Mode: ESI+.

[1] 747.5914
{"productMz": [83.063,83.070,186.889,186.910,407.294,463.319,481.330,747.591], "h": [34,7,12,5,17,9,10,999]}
Unknown. Eluted at 249 s. Collision energy 25.

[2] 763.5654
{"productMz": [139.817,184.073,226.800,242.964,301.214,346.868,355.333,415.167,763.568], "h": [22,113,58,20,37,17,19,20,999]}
Unknown. Eluted at 250 s. Collision energy 25.

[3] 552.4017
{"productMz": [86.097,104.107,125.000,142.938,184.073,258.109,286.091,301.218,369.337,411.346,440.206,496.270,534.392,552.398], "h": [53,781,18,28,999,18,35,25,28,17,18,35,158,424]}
lysophosphatidylcholine; LPC 20:0; C28H58NO7P; [M+H]+. Eluted at 250 s. Collision energy 25.
Peak formulas, by exact mass: 86.097: C5H12N+; 104.107: C5H14NO+; 184.073: C5H15NO4P+; 534.392: C28H57NO6P+; 552.398: C28H59NO7P+ precursor

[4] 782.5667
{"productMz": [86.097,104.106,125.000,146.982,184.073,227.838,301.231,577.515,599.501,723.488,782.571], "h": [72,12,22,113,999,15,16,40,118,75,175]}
The ion is C42H82NNaO8P+. Class: Glycerophospholipids. (p = 0.97). Eluted at 250 s. Collision energy 25.
Peak formulas, by exact mass: 86.097: C5H12N+; 146.982: C2H5NaO4P+; 599.501: C37H68NaO4+; 782.571: C42H82NNaO8P+ precursor

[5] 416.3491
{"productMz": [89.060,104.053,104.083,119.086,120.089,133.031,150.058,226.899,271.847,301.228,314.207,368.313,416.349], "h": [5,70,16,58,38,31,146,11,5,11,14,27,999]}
Unknown. Eluted at 250 s. Collision energy 25.

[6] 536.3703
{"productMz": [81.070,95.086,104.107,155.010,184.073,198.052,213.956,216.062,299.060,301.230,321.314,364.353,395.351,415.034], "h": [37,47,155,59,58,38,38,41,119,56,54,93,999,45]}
The ion is C27H55NO7P+. (p = 1.00). Eluted at 250 s. Collision energy 25.
Peak formulas, by exact mass: 95.086: C7H11+; 104.107: C5H14NO+; 155.010: C3H8O5P+; 184.073: C5H15NO4P+; 321.314: C22H41O+; 395.351: C25H47O3+

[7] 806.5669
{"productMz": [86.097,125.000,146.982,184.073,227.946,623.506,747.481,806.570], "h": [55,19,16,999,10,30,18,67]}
Fragments are those of a phosphatidylcholine. Mass fits PC 38:6, C46H80NO8P, as [M+H]+. Eluted at 250 s. Collision energy 25.
Peak formulas, by exact mass: 86.097: C5H12N+; 184.073: C5H15NO4P+; 806.570: C46H81NO8P+ precursor

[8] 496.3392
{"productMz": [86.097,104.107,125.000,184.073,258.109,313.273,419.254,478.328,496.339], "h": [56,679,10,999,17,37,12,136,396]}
Lipid: LPC 16:0 (C24H50NO7P, [M+H]+). Eluted at 251 s. Collision energy 25.
Peak formulas, by exact mass: 86.097: C5H12N+; 104.107: C5H14NO+; 184.073: C5H15NO4P+; 478.328: C24H49NO6P+; 496.339: C24H51NO7P+ precursor

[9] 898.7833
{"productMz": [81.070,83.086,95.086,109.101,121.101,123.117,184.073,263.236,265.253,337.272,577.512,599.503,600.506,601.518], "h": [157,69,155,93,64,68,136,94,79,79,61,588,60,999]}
[M+NH4]+ of TG 54:5, C57H100O6 (rule-based lipid annotation). Eluted at 251 s. Collision energy 25.
Peak formulas, by exact mass: 81.070: C6H9+; 83.086: C6H11+; 95.086: C7H11+; 109.101: C8H13+; 121.101: C9H13+; 123.117: C9H15+; 265.253: C18H33O+; 599.503: C39H67O4+; 601.518: C39H69O4+

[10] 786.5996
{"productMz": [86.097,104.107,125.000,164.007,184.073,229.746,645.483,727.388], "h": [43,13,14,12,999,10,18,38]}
[M+H]+ of PC 36:2, C44H84NO8P (rule-based lipid annotation). Only the total of carbons and double bonds is known. Eluted at 251 s. Collision energy 25.
Peak formulas, by exact mass: 86.097: C5H12N+; 184.073: C5H15NO4P+

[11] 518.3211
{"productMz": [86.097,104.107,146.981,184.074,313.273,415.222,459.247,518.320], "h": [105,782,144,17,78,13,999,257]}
C24H50NO7P, seen as [M+Na]+: LPC 16:0. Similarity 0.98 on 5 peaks. Eluted at 252 s. Collision energy 25.
Peak formulas, by exact mass: 86.097: C5H12N+; 104.107: C5H14NO+; 146.981: C2H5NaO4P+; 313.273: C19H37O3+; 459.247: C21H41NaO7P+; 518.320: C24H50NNaO7P+ precursor

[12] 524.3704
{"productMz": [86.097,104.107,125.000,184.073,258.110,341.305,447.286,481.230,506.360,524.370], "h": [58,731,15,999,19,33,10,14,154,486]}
Level 3: LPC 18:0 | C26H54NO7P | [M+H]+. Eluted at 252 s. Collision energy 25.
Peak formulas, by exact mass: 86.097: C5H12N+; 104.107: C5H14NO+; 184.073: C5H15NO4P+; 506.360: C26H53NO6P+; 524.370: C26H55NO7P+ precursor

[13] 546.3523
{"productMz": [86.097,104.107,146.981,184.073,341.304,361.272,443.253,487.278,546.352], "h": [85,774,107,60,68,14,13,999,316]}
C26H54NO7P, seen as [M+Na]+: LPC 18:0. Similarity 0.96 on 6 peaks. Eluted at 252 s. Collision energy 25.
Peak formulas, by exact mass: 86.097: C5H12N+; 104.107: C5H14NO+; 146.981: C2H5NaO4P+; 443.253: C21H41NaO6P+; 546.352: C26H54NNaO7P+ precursor

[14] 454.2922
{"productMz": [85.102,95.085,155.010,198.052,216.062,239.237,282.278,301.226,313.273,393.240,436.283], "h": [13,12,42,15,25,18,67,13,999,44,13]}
Level 3: LPE 16:0 | C21H44NO7P | [M+H]+. Eluted at 252 s. Collision energy 25.
Peak formulas, by exact mass: 155.010: C3H8O5P+; 393.240: C19H38O6P+

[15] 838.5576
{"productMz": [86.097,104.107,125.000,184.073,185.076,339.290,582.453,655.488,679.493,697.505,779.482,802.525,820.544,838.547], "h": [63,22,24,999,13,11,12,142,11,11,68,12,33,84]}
The ion is C46H81NO10P+. (p = 0.97). Eluted at 253 s. Collision energy 25.
Peak formulas, by exact mass: 86.097: C5H12N+; 184.073: C5H15NO4P+; 655.488: C41H68O4P+

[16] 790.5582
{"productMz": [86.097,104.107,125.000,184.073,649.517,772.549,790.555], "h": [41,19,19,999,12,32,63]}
C42H81NO10P+; most likely C42H80NO10P as [M+H]+. No structure assigned. Class: Glycerophospholipids. (p = 0.94). Eluted at 253 s. Collision energy 25.
Peak formulas, by exact mass: 86.097: C5H12N+; 184.073: C5H15NO4P+; 790.555: C42H81NO10P+ precursor

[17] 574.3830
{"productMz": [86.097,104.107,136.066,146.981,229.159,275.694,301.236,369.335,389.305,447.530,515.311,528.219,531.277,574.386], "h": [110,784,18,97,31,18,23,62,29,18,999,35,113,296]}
C28H58NNaO7P+; most likely C28H58NO7P as [M+Na]+. No structure assigned. (p = 0.97). Eluted at 254 s. Collision energy 25.
Peak formulas, by exact mass: 86.097: C5H12N+; 104.107: C5H14NO+; 146.981: C2H5NaO4P+; 515.311: C25H49NaO7P+; 574.386: C28H58NNaO7P+ precursor

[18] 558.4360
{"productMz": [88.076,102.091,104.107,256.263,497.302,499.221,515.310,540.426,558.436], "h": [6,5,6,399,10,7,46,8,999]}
C31H60NO7+ fits the precursor and fragments; [M+H]+ of C31H59NO7. Structure not assigned. Eluted at 255 s. Collision energy 25.
Peak formulas, by exact mass: 256.263: C16H34NO+; 558.436: C31H60NO7+ precursor

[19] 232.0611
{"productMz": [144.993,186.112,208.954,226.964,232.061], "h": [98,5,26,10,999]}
C7H15NO4S, seen as [M+Na]+; assigned to 3[N-Morpholino]propane sulfonic acid, O=S(=O)(O)CCCN1CCOCC1. (p = 0.93). Eluted at 255 s. Collision energy 25.
Chance of each structure for C7H15NO4S [M+Na]+: 3[N-Morpholino]propane sulfonic acid, O=S(=O)(O)CCCN1CCOCC1 (0.93); not listed (0.07)
Peak formulas, by exact mass: 144.993: C3H6NaO3S+; 232.061: C7H15NNaO4S+ precursor

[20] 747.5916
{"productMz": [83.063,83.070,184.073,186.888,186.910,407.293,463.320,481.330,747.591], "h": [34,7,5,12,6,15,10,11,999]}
Unassigned. Eluted at 256 s. Collision energy 25.

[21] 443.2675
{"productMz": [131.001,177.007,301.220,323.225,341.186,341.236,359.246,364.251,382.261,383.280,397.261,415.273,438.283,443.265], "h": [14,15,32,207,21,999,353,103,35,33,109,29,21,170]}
Unassigned. Eluted at 257 s. Collision energy 25.

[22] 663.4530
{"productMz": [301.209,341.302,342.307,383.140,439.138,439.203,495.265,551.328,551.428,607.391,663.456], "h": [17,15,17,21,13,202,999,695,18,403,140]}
Putatively Tris(2,4-di-tert-butylphenyl)phosphate (C42H63O4P, [M+H]+): c1cc(C(C)(C)C)cc(C(C)(C)C)c1OP(=O)(Oc1ccc(C(C)(C)C)cc1C(C)(C)C)Oc1ccc(C(C)(C)C)cc1C(C)(C)C. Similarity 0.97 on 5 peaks. Eluted at 257 s. Collision energy 25.
Peak formulas, by exact mass: 383.140: C22H24O4P+; 439.203: C26H32O4P+; 495.265: C30H40O4P+; 551.328: C34H48O4P+; 607.391: C38H56O4P+; 663.456: C42H64O4P+ precursor

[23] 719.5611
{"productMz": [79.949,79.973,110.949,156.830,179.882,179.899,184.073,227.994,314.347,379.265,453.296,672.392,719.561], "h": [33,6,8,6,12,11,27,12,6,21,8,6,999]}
Not annotated. Eluted at 257 s. Collision energy 25.

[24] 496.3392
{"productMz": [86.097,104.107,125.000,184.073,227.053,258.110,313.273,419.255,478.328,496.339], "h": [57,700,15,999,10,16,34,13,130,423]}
lysophosphatidylcholine; LPC 16:0; C24H50NO7P; [M+H]+. The spectrum gives chain length, not branching or attachment site. Eluted at 258 s. Collision energy 25.
Peak formulas, by exact mass: 86.097: C5H12N+; 104.107: C5H14NO+; 184.073: C5H15NO4P+; 478.328: C24H49NO6P+; 496.339: C24H51NO7P+ precursor

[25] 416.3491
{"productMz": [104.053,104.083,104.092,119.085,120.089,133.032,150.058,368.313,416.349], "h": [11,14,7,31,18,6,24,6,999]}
No confident match or formula. Eluted at 258 s. Collision energy 25.

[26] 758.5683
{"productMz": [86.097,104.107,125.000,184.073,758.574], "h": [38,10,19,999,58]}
Lipid PC 34:2 (C42H80NO8P, [M+H]+); chains and positions are not fixed. (p = 0.99). Eluted at 259 s. Collision energy 25.
Peak formulas, by exact mass: 184.073: C5H15NO4P+; 758.574: C42H81NO8P+ precursor

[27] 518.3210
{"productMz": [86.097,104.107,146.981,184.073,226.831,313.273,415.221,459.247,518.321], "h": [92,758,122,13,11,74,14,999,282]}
[M+Na]+ of LPC 16:0, C24H50NO7P; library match, given at the level the spectrum supports. The spectrum gives chain length, not branching or attachment site. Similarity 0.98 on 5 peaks. Eluted at 259 s. Collision energy 25.
Peak formulas, by exact mass: 86.097: C5H12N+; 104.107: C5H14NO+; 146.981: C2H5NaO4P+; 313.273: C19H37O3+; 459.247: C21H41NaO7P+; 518.321: C24H50NNaO7P+ precursor

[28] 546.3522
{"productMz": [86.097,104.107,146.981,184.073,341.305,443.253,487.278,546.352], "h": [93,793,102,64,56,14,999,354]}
Lipid LPC 18:0 (C26H54NO7P, [M+Na]+), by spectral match. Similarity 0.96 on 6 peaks. Eluted at 259 s. Collision energy 25.
Peak formulas, by exact mass: 86.097: C5H12N+; 104.107: C5H14NO+; 146.981: C2H5NaO4P+; 341.305: C21H41O3+; 443.253: C21H41NaO6P+; 487.278: C23H45NaO7P+; 546.352: C26H54NNaO7P+ precursor

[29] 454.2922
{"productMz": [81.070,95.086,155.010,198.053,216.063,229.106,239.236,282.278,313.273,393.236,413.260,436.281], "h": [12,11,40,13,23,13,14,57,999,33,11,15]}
lysophosphatidylethanolamine; LPE 16:0; C21H44NO7P; [M+H]+. Branching and the place of the chain on the backbone are not determined. Eluted at 259 s. Collision energy 25.
Peak formulas, by exact mass: 155.010: C3H8O5P+; 313.273: C19H37O3+

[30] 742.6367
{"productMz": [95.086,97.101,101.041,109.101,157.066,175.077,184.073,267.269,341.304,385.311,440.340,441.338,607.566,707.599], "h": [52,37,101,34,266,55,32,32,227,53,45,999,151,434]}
Fragments are those of a diacylglycerol. Mass fits DG 18:0_26:6, C47H80O5, as [M+NH4]+. Double-bond positions are not determined. Eluted at 261 s. Collision energy 25.
Peak formulas, by exact mass: 95.086: C7H11+; 341.304: C21H41O3+; 385.311: C26H41O2+; 440.340: C25H46NO5+; 441.338: C29H45O3+; 607.566: C39H75O4+; 707.599: C47H79O4+

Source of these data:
Organism or sample type: Mus musculus
Instrument: Thermo Q Exactive Plus Orbitrap
Run details: method: positive mode, reversed phase C18; material: liver; genotype: wild type; treatment: 24 h fasting, no NAC; chromatography: Reversed phase; ACQUITY UPLC CSH C18 (100 x 2.1mm,1.7um)
Dataset: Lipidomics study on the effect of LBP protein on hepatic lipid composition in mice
